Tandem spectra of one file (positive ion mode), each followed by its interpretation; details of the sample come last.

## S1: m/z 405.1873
pic 239.1405 / 6 C17H19O+,
pic 253.1190 / 6 C17H17O2+,
pic 267.1349 / 9 C18H19O2+,
pic 281.1503 / 6 C19H21O2+,
pic 285.1454 / 8 C18H21O3+,
pic 295.1302 / 7 C19H19O3+,
pic 299.1612 / 6 C19H23O3+,
pic 309.1454 / 7 C20H21O3+,
pic 313.1403 / 9 C19H21O4+,
pic 327.1557 / 12 C20H23O4+,
pic 327.1918 / 6 C21H27O3+,
pic 345.1656 / 11 C20H25O5+,
pic 355.1501 / 10 C21H23O5+,
pic 359.1821 / 7 C21H27O5+,
pic 373.1595 / 12 C21H25O6+,
pic 387.1764 / 15 C22H27O6+,
pic 387.2128 / 10,
pic 405.1850 / 100 precursor
-> C22H29O7+; most likely C22H28O7 as [M+H]+. No structure assigned. Retention time: 462 s.

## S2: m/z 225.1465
pic 123.0792 / 8 C8H11O+,
pic 123.1156 / 4,
pic 129.0685 / 3,
pic 131.0842 / 3,
pic 133.0634 / 3,
pic 133.0998 / 19 C10H13+,
pic 147.0790 / 4,
pic 147.1153 / 41 C11H15+,
pic 149.0946 / 3,
pic 151.1101 / 100 C10H15O+,
pic 157.0995 / 6 C12H13+,
pic 165.0895 / 3,
pic 165.1256 / 87 C11H17O+,
pic 175.1098 / 40 C12H15O+,
pic 179.1412 / 4,
pic 193.1202 / 98 C12H17O2+,
pic 207.1357 / 8 C13H19O2+,
pic 225.1461 / 49 precursor
-> Ion formula C13H21O3+; adduct and structure open. Retention time: 464 s.

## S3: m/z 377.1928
pic 229.1195 / 9 C15H17O2+,
pic 257.1506 / 11 C17H21O2+,
pic 271.1301 / 9 C17H19O3+,
pic 271.1666 / 11 C18H23O2+,
pic 281.1507 / 12 C19H21O2+,
pic 285.1456 / 12 C18H21O3+,
pic 299.1241 / 10 C18H19O4+,
pic 299.1610 / 22 C19H23O3+,
pic 303.1557 / 10 C18H23O4+,
pic 317.1352 / 11 C18H21O5+,
pic 317.1710 / 16 C19H25O4+,
pic 327.1553 / 16 C20H23O4+,
pic 331.1862 / 10 C20H27O4+,
pic 341.1718 / 9 C21H25O4+,
pic 345.1297 / 10,
pic 345.1658 / 23 C20H25O5+,
pic 359.1816 / 20 C21H27O5+,
pic 377.1903 / 100 precursor
-> C21H29O6+; most likely C21H28O6 as [M+H]+. No structure assigned. Retention time: 464 s.

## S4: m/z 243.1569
pic 121.0999 / 7 C9H13+,
pic 123.0791 / 9 C8H11O+,
pic 123.1155 / 12 C9H15+,
pic 133.0998 / 16 C10H13+,
pic 137.1310 / 4 C10H17+,
pic 147.1152 / 53 C11H15+,
pic 151.1101 / 30 C10H15O+,
pic 157.0994 / 6 C12H13+,
pic 165.1256 / 82 C11H17O+,
pic 175.1098 / 31 C12H15O+,
pic 183.1148 / 4,
pic 193.1201 / 100 C12H17O2+,
pic 197.1306 / 4,
pic 197.1511 / 5 C12H21O2+,
pic 207.1357 / 6 C13H19O2+,
pic 211.1304 / 9 C12H19O3+,
pic 225.1460 / 35 C13H21O3+,
pic 229.1409 / 6 C12H21O4+
-> C13H23O4+; most likely C13H22O4 as [M+H]+. No structure assigned. Retention time: 465 s.

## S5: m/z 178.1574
pic 120.0796 / 3 C8H10N+,
pic 133.0998 / 17 C10H13+,
pic 134.0950 / 2 C9H12N+,
pic 136.0742 / 1,
pic 136.1106 / 2 C9H14N+,
pic 137.0775 / 1,
pic 148.1106 / 1 C10H14N+,
pic 149.1183 / 1,
pic 160.1102 / 1,
pic 162.1260 / 15 C11H16N+,
pic 163.1336 / 1,
pic 176.1415 / 9,
pic 178.1570 / 100 precursor
-> C12H20N+; most likely C12H19N as [M+H]+. No structure assigned. Likely class: Benzene and substituted derivatives. Retention time: 466 s.
Candidates for C12H19N [M+H]+, with the chance of each: 2,6-Diisopropylaniline, CC(C)c1cccc(C(C)C)c1N (31%) | not listed (69%)

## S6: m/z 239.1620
pic 121.1000 / 6 C9H13+,
pic 123.0792 / 10 C8H11O+,
pic 125.0584 / 7 C7H9O2+,
pic 133.0998 / 12 C10H13+,
pic 135.1154 / 6 C10H15+,
pic 137.0947 / 7 C9H13O+,
pic 145.0996 / 8 C11H13+,
pic 147.1152 / 5 C11H15+,
pic 161.0943 / 6 C11H13O+,
pic 161.1308 / 16 C12H17+,
pic 163.1101 / 5 C11H15O+,
pic 179.1048 / 8 C11H15O2+,
pic 179.1411 / 19 C12H19O+,
pic 189.1252 / 6 C13H17O+,
pic 197.1514 / 11 C12H21O2+,
pic 207.1357 / 36 C13H19O2+,
pic 211.1669 / 24 C13H23O2+,
pic 239.1615 / 100 precursor
-> Ion formula C14H23O3+; adduct and structure open. Retention time: 467 s.

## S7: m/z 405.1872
pic 225.1246 / 6 C16H17O+,
pic 239.1401 / 6 C17H19O+,
pic 267.1354 / 7 C18H19O2+,
pic 281.1504 / 7 C19H21O2+,
pic 285.1454 / 7 C18H21O3+,
pic 295.1294 / 6 C19H19O3+,
pic 313.1400 / 9 C19H21O4+,
pic 327.1554 / 12 C20H23O4+,
pic 341.1705 / 7 C21H25O4+,
pic 345.1656 / 11 C20H25O5+,
pic 355.1505 / 7 C21H23O5+,
pic 355.1862 / 6,
pic 359.1813 / 6 C21H27O5+,
pic 373.1599 / 13 C21H25O6+,
pic 373.1963 / 8,
pic 387.1761 / 15 C22H27O6+,
pic 387.2123 / 9,
pic 405.1848 / 100 precursor
-> Ion formula C22H29O7+; adduct and structure open. Retention time: 468 s.

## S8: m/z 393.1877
pic 241.1195 / 11 C16H17O2+,
pic 255.1349 / 13 C17H19O2+,
pic 259.1302 / 9 C16H19O3+,
pic 273.1456 / 12 C17H21O3+,
pic 283.1299 / 13 C18H19O3+,
pic 287.1615 / 10 C18H23O3+,
pic 297.1455 / 13 C19H21O3+,
pic 301.1400 / 15 C18H21O4+,
pic 315.1559 / 19 C19H23O4+,
pic 319.1501 / 9 C18H23O5+,
pic 329.1709 / 8 C20H25O4+,
pic 333.1659 / 17 C19H25O5+,
pic 343.1503 / 15 C20H23O5+,
pic 343.1857 / 10,
pic 347.1814 / 11 C20H27O5+,
pic 361.1600 / 23 C20H25O6+,
pic 375.1759 / 19 C21H27O6+,
pic 393.1849 / 100 precursor
-> C21H29O7+; most likely C21H28O7 as [M+H]+. No structure assigned. Retention time: 468 s.

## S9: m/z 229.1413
pic 147.1152 / 100 C11H15+,
pic 149.0944 / 4 C10H13O+,
pic 157.0995 / 26 C12H13+,
pic 165.1255 / 46 C11H17O+,
pic 175.1098 / 32 C12H15O+,
pic 183.1360 / 2,
pic 193.1201 / 12 C12H17O2+,
pic 211.1305 / 5 C12H19O3+,
pic 229.1408 / 90 precursor
-> Ion formula C12H21O4+; adduct and structure open. Retention time: 468 s.

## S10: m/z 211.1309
pic 121.0999 / 18 C9H13+,
pic 123.0791 / 19 C8H11O+,
pic 123.1155 / 25 C9H15+,
pic 129.0685 / 13 C10H9+,
pic 131.0842 / 7 C10H11+,
pic 133.0997 / 31 C10H13+,
pic 137.0946 / 7 C9H13O+,
pic 147.1152 / 100 C11H15+,
pic 149.0945 / 7 C10H13O+,
pic 151.0736 / 5 C9H11O2+,
pic 151.1100 / 59 C10H15O+,
pic 157.0994 / 36 C12H13+,
pic 161.0943 / 17 C11H13O+,
pic 165.1255 / 32 C11H17O+,
pic 175.1098 / 33 C12H15O+,
pic 179.1046 / 32 C11H15O2+,
pic 193.1200 / 17 C12H17O2+,
pic 211.1305 / 20 precursor
-> C12H19O3+; most likely C12H18O3 as [M+H]+. No structure assigned. Retention time: 469 s.
Candidates for C12H18O3 [M+H]+, with the chance of each: Jasmonic acid, CCC=CCC1C(=O)CCC1CC(=O)O (16%) | 1-oxacyclotridec-9-ene-2,13-dione, O=C1CCC=CCCCCCCC(=O)O1 (6%) | 3-(2-cyclohexylethyl)oxolane-2,5-dione, O=C1CC(CCC2CCCCC2)C(=O)O1 (5%) | 4-(1-methylcyclohexyl)oxane-2,6-dione, CC1(C2CC(=O)OC(=O)C2)CCCCC1 (4%) | Dihydro-3-(2-octenyl)-2,5-furandione, CCCCCC=CCC1CC(=O)OC1=O (3%) | not listed (66%)

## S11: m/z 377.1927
pic 215.1042 / 11 C14H15O2+,
pic 243.1351 / 11 C16H19O2+,
pic 257.1146 / 11 C16H17O3+,
pic 257.1507 / 13 C17H21O2+,
pic 271.1302 / 13 C17H19O3+,
pic 271.1663 / 17 C18H23O2+,
pic 281.1508 / 15 C19H21O2+,
pic 285.1458 / 20 C18H21O3+,
pic 299.1609 / 32 C19H23O3+,
pic 317.1347 / 11 C18H21O5+,
pic 317.1711 / 18 C19H25O4+,
pic 327.1557 / 25 C20H23O4+,
pic 331.1865 / 14 C20H27O4+,
pic 341.1716 / 12 C21H25O4+,
pic 345.1296 / 14,
pic 345.1657 / 35 C20H25O5+,
pic 359.1809 / 22 C21H27O5+,
pic 377.1903 / 100 precursor
-> C21H29O6+; most likely C21H28O6 as [M+H]+. No structure assigned. Retention time: 471 s.

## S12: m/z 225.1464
pic 121.0999 / 15 C9H13+,
pic 123.0791 / 17 C8H11O+,
pic 123.1155 / 14 C9H15+,
pic 133.0998 / 31 C10H13+,
pic 137.0947 / 18 C9H13O+,
pic 147.1152 / 88 C11H15+,
pic 149.0217 / 19,
pic 150.0250 / 23,
pic 151.0261 / 46,
pic 151.1101 / 39 C10H15O+,
pic 157.0994 / 17 C12H13+,
pic 165.0892 / 48 C10H13O2+,
pic 165.1256 / 97 C11H17O+,
pic 175.1098 / 44 C12H15O+,
pic 189.1252 / 11 C13H17O+,
pic 193.1201 / 100 C12H17O2+,
pic 207.1357 / 19 C13H19O2+,
pic 225.1460 / 42 precursor
-> Ion formula C13H21O3+; adduct and structure open. Retention time: 471 s.

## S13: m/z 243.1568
pic 121.1000 / 8 C9H13+,
pic 123.0791 / 3,
pic 123.1155 / 12 C9H15+,
pic 129.0686 / 4 C10H9+,
pic 131.0842 / 4 C10H11+,
pic 133.0998 / 11 C10H13+,
pic 147.1152 / 93 C11H15+,
pic 149.0945 / 4,
pic 151.1100 / 3,
pic 157.0994 / 21 C12H13+,
pic 165.1256 / 45 C11H17O+,
pic 175.1098 / 33 C12H15O+,
pic 183.1147 / 3,
pic 183.1358 / 3,
pic 193.1201 / 24 C12H17O2+,
pic 211.1307 / 5 C12H19O3+,
pic 225.1461 / 3,
pic 229.1409 / 100 C12H21O4+
-> Ion formula C13H23O4+; adduct and structure open. Retention time: 472 s.

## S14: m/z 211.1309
pic 121.0998 / 4 C9H13+,
pic 123.0792 / 38 C8H11O+,
pic 123.1155 / 15 C9H15+,
pic 133.0997 / 100 C10H13+,
pic 137.0583 / 5 C8H9O2+,
pic 137.0946 / 29 C9H13O+,
pic 147.1153 / 14 C11H15+,
pic 151.0736 / 9 C9H11O2+,
pic 151.1101 / 59 C10H15O+,
pic 161.0944 / 18 C11H13O+,
pic 165.1256 / 10 C11H17O+,
pic 165.1621 / 4,
pic 169.1204 / 6 C10H17O2+,
pic 175.1097 / 5 C12H15O+,
pic 179.1047 / 36 C11H15O2+,
pic 183.1359 / 22 C11H19O2+,
pic 193.1201 / 12 C12H17O2+,
pic 211.1305 / 69 precursor
-> Ion formula C12H19O3+; adduct and structure open. Retention time: 474 s.

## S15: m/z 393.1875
pic 227.1042 / 12 C15H15O2+,
pic 241.1193 / 11 C16H17O2+,
pic 255.1350 / 15 C17H19O2+,
pic 269.1505 / 11 C18H21O2+,
pic 273.1453 / 14 C17H21O3+,
pic 283.1299 / 17 C18H19O3+,
pic 287.1247 / 11 C17H19O4+,
pic 287.1611 / 12 C18H23O3+,
pic 297.1454 / 12 C19H21O3+,
pic 301.1399 / 19 C18H21O4+,
pic 315.1554 / 23 C19H23O4+,
pic 333.1652 / 20 C19H25O5+,
pic 343.1504 / 18 C20H23O5+,
pic 347.1810 / 10 C20H27O5+,
pic 361.1602 / 22 C20H25O6+,
pic 375.1760 / 21 C21H27O6+,
pic 375.2132 / 11,
pic 393.1852 / 100 precursor
-> C21H29O7+; most likely C21H28O7 as [M+H]+. No structure assigned. Retention time: 475 s.

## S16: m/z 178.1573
pic 120.0795 / 3 C8H10N+,
pic 121.0272 / 1,
pic 122.0305 / 1,
pic 133.0997 / 16 C10H13+,
pic 134.0950 / 2 C9H12N+,
pic 136.0743 / 1,
pic 136.1106 / 2 C9H14N+,
pic 137.0775 / 2,
pic 148.1105 / 1 C10H14N+,
pic 149.0217 / 3,
pic 149.1183 / 1,
pic 150.0250 / 12,
pic 160.1102 / 1,
pic 162.1259 / 15 C11H16N+,
pic 176.1414 / 8,
pic 178.1570 / 100 precursor
-> C12H20N+; most likely C12H19N as [M+H]+. No structure assigned. Likely class: Benzene and substituted derivatives. Retention time: 476 s.
Candidates for C12H19N [M+H]+, with the chance of each: 2,6-Diisopropylaniline, CC(C)c1cccc(C(C)C)c1N (30%) | not listed (70%)

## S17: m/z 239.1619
pic 121.0999 / 9 C9H13+,
pic 123.0791 / 14 C8H11O+,
pic 125.0583 / 10 C7H9O2+,
pic 133.0998 / 16 C10H13+,
pic 137.0945 / 10 C9H13O+,
pic 147.1152 / 14 C11H15+,
pic 161.1307 / 35 C12H17+,
pic 163.1099 / 19 C11H15O+,
pic 165.0892 / 11 C10H13O2+,
pic 165.1256 / 11 C11H17O+,
pic 179.1047 / 11 C11H15O2+,
pic 179.1410 / 40 C12H19O+,
pic 189.1252 / 16 C13H17O+,
pic 197.1513 / 12 C12H21O2+,
pic 207.1356 / 49 C13H19O2+,
pic 211.1668 / 11 C13H23O2+,
pic 221.1511 / 12 C14H21O2+,
pic 239.1614 / 100 precursor
-> Ion formula C14H23O3+; adduct and structure open. Retention time: 479 s.

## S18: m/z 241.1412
pic 121.0637 / 3,
pic 121.0999 / 11 C9H13+,
pic 125.0583 / 5 C7H9O2+,
pic 131.0841 / 11 C10H11+,
pic 135.0791 / 3,
pic 135.1154 / 37 C10H15+,
pic 145.0996 / 26 C11H13+,
pic 147.1152 / 8 C11H15+,
pic 149.0945 / 10 C10H13O+,
pic 153.1257 / 88 C10H17O+,
pic 155.0838 / 4 C12H11+,
pic 163.1099 / 81 C11H15O+,
pic 173.0941 / 18 C12H13O+,
pic 181.1203 / 100 C11H17O2+,
pic 191.1045 / 61 C12H15O2+,
pic 200.2350 / 9,
pic 209.1149 / 23 C12H17O3+,
pic 227.1252 / 52 C12H19O4+
-> Ion formula C13H21O4+; adduct and structure open. Retention time: 481 s.

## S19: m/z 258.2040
pic 121.0999 / 7 C9H13+,
pic 124.1107 / 2,
pic 131.0841 / 3,
pic 135.1152 / 2,
pic 163.1463 / 27 C12H19+,
pic 173.1305 / 9 C13H17+,
pic 180.1726 / 29 C12H22N+,
pic 181.1566 / 13 C12H21O+,
pic 184.2038 / 2,
pic 191.1408 / 3,
pic 198.1829 / 7 C12H24NO+,
pic 208.1389 / 3,
pic 208.1672 / 8 C13H22NO+,
pic 209.1512 / 3,
pic 226.1775 / 100 C13H24NO2+,
pic 227.1614 / 3
-> Ion formula C14H28NO3+; adduct and structure open. Likely class: Fatty Acyls. Retention time: 482 s.

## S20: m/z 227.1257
pic 121.0999 / 12 C9H13+,
pic 125.0583 / 6 C7H9O2+,
pic 131.0841 / 7 C10H11+,
pic 135.0790 / 6 C9H11O+,
pic 135.1154 / 36 C10H15+,
pic 145.0997 / 14 C11H13+,
pic 149.0944 / 8 C10H13O+,
pic 153.1257 / 100 C10H17O+,
pic 163.1099 / 41 C11H15O+,
pic 167.0688 / 3,
pic 167.1048 / 8 C10H15O2+,
pic 173.0941 / 8 C12H13O+,
pic 181.1203 / 49 C11H17O2+,
pic 191.1045 / 23 C12H15O2+,
pic 195.0992 / 3,
pic 199.1096 / 4,
pic 209.1149 / 13 C12H17O3+,
pic 227.1252 / 28 precursor
-> Ion formula C12H19O4+; adduct and structure open. May be an in-source fragment of S18. Retention time: 483 s.

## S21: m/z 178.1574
pic 120.0796 / 3 C8H10N+,
pic 133.0998 / 16 C10H13+,
pic 134.0949 / 2 C9H12N+,
pic 136.0741 / 1,
pic 136.1107 / 2 C9H14N+,
pic 137.0775 / 2,
pic 148.1106 / 1 C10H14N+,
pic 149.0217 / 1,
pic 149.1184 / 1,
pic 150.0250 / 2,
pic 160.1102 / 1,
pic 162.1259 / 14 C11H16N+,
pic 163.1337 / 1,
pic 176.1415 / 8,
pic 178.1570 / 100 precursor
-> C12H20N+; most likely C12H19N as [M+H]+. No structure assigned. Retention time: 483 s.
Candidates for C12H19N [M+H]+, with the chance of each: 2,6-Diisopropylaniline, CC(C)c1cccc(C(C)C)c1N (31%) | not listed (69%)

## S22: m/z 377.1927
pic 211.1095 / 11 C15H15O+,
pic 239.1405 / 14 C17H19O+,
pic 257.1145 / 14 C16H17O3+,
pic 257.1507 / 19 C17H21O2+,
pic 267.1349 / 14 C18H19O2+,
pic 271.1664 / 16 C18H23O2+,
pic 281.1505 / 16 C19H21O2+,
pic 285.1455 / 18 C18H21O3+,
pic 299.1609 / 35 C19H23O3+,
pic 303.1552 / 12 C18H23O4+,
pic 313.1762 / 12 C20H25O3+,
pic 317.1333 / 11,
pic 317.1707 / 24 C19H25O4+,
pic 327.1553 / 23 C20H23O4+,
pic 331.1860 / 14 C20H27O4+,
pic 345.1656 / 37 C20H25O5+,
pic 359.1808 / 24 C21H27O5+,
pic 377.1903 / 100 precursor
-> C21H29O6+; most likely C21H28O6 as [M+H]+. No structure assigned. Retention time: 484 s.

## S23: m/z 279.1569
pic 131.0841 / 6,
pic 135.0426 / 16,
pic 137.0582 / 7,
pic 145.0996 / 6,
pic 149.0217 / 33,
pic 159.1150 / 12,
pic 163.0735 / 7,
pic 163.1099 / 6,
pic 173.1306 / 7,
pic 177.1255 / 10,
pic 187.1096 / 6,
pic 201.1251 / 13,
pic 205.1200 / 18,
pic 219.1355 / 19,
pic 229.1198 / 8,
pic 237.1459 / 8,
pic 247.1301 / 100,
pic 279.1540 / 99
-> Unassigned. Retention time: 484 s.

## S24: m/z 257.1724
pic 123.0792 / 5 C8H11O+,
pic 133.0998 / 5 C10H13+,
pic 145.0997 / 4 C11H13+,
pic 147.1152 / 6 C11H15+,
pic 161.1307 / 48 C12H17+,
pic 171.1150 / 7 C13H15+,
pic 179.1411 / 21 C12H19O+,
pic 189.1253 / 16 C13H17O+,
pic 197.1515 / 3,
pic 207.1356 / 100 C13H19O2+,
pic 225.1460 / 16 C13H21O3+,
pic 239.1616 / 5 C14H23O3+,
pic 243.1564 / 13 C13H23O4+
-> Ion formula C14H25O4+; adduct and structure open. Retention time: 487 s.

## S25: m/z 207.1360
pic 121.0999 / 5 C9H13+,
pic 123.0791 / 30 C8H11O+,
pic 129.0685 / 3,
pic 133.0998 / 26 C10H13+,
pic 137.0946 / 6 C9H13O+,
pic 138.0534 / 4,
pic 143.0840 / 5 C11H11+,
pic 145.0996 / 11 C11H13+,
pic 147.0788 / 6 C10H11O+,
pic 147.1152 / 17 C11H15+,
pic 156.9889 / 3,
pic 161.0945 / 4 C11H13O+,
pic 161.1307 / 100 C12H17+,
pic 166.0845 / 4,
pic 171.1149 / 12 C13H15+,
pic 179.1411 / 9 C12H19O+,
pic 189.1252 / 30 C13H17O+,
pic 207.1356 / 82 precursor
-> Ion formula C13H19O2+; adduct and structure open. Retention time: 488 s.

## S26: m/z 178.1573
pic 120.0795 / 2 C8H10N+,
pic 133.0998 / 16 C10H13+,
pic 134.0949 / 2 C9H12N+,
pic 136.0741 / 1,
pic 136.1106 / 2 C9H14N+,
pic 137.0775 / 2,
pic 148.1106 / 1 C10H14N+,
pic 149.1184 / 1,
pic 150.0252 / 1,
pic 160.1102 / 1,
pic 162.1259 / 14 C11H16N+,
pic 163.1337 / 1,
pic 176.1415 / 8,
pic 178.1570 / 100 precursor
-> C12H20N+; most likely C12H19N as [M+H]+. No structure assigned. Likely class: Benzene and substituted derivatives. Retention time: 491 s.
Candidates for C12H19N [M+H]+, with the chance of each: 2,6-Diisopropylaniline, CC(C)c1cccc(C(C)C)c1N (31%) | not listed (69%)

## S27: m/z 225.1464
pic 121.0999 / 21 C9H13+,
pic 123.0792 / 33 C8H11O+,
pic 123.1154 / 16 C9H15+,
pic 133.0997 / 33 C10H13+,
pic 137.0946 / 21 C9H13O+,
pic 147.1151 / 46 C11H15+,
pic 151.0735 / 14 C9H11O2+,
pic 151.1100 / 47 C10H15O+,
pic 161.0943 / 15 C11H13O+,
pic 161.1307 / 36 C12H17+,
pic 165.0892 / 29 C10H13O2+,
pic 165.1256 / 60 C11H17O+,
pic 175.1098 / 15 C12H15O+,
pic 179.1411 / 26 C12H19O+,
pic 189.1250 / 16 C13H17O+,
pic 193.1201 / 48 C12H17O2+,
pic 207.1356 / 95 C13H19O2+,
pic 225.1460 / 100 precursor
-> Ion formula C13H21O3+; adduct and structure open. Retention time: 492 s.

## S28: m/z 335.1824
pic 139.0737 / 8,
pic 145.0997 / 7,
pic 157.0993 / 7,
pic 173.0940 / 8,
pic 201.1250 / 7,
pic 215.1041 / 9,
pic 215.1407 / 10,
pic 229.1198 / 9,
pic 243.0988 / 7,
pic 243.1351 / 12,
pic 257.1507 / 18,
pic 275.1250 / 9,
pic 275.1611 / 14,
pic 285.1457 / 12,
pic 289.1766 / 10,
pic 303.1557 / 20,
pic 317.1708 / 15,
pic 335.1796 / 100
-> Unknown. Retention time: 495 s.

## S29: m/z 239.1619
pic 121.0999 / 12 C9H13+,
pic 123.0792 / 8 C8H11O+,
pic 133.0998 / 14 C10H13+,
pic 135.1154 / 7 C10H15+,
pic 137.0946 / 7 C9H13O+,
pic 139.1103 / 7 C9H15O+,
pic 145.0996 / 9 C11H13+,
pic 147.1152 / 14 C11H15+,
pic 161.1307 / 28 C12H17+,
pic 163.1100 / 9 C11H15O+,
pic 175.1462 / 15 C13H19+,
pic 179.1411 / 31 C12H19O+,
pic 185.1304 / 7 C14H17+,
pic 189.1252 / 12 C13H17O+,
pic 207.1357 / 24 C13H19O2+,
pic 211.1669 / 30 C13H23O2+,
pic 221.1511 / 62 C14H21O2+,
pic 239.1615 / 100 precursor
-> Ion formula C14H23O3+; adduct and structure open. Retention time: 497 s.

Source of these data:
Listed for the study as a whole: Synechococcus, environmental samples
Instrument: Orbitrap Fusion
Preparation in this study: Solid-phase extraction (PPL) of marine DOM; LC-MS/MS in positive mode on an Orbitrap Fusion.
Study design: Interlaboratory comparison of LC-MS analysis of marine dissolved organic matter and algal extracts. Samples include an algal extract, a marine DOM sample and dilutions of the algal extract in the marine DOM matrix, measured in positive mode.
Material: algal extract diluted in marine DOM
Method: positive mode MS2, Orbitrap Fusion
Data set: DOM Interlab-LCMS 2021 - lab20
MassIVE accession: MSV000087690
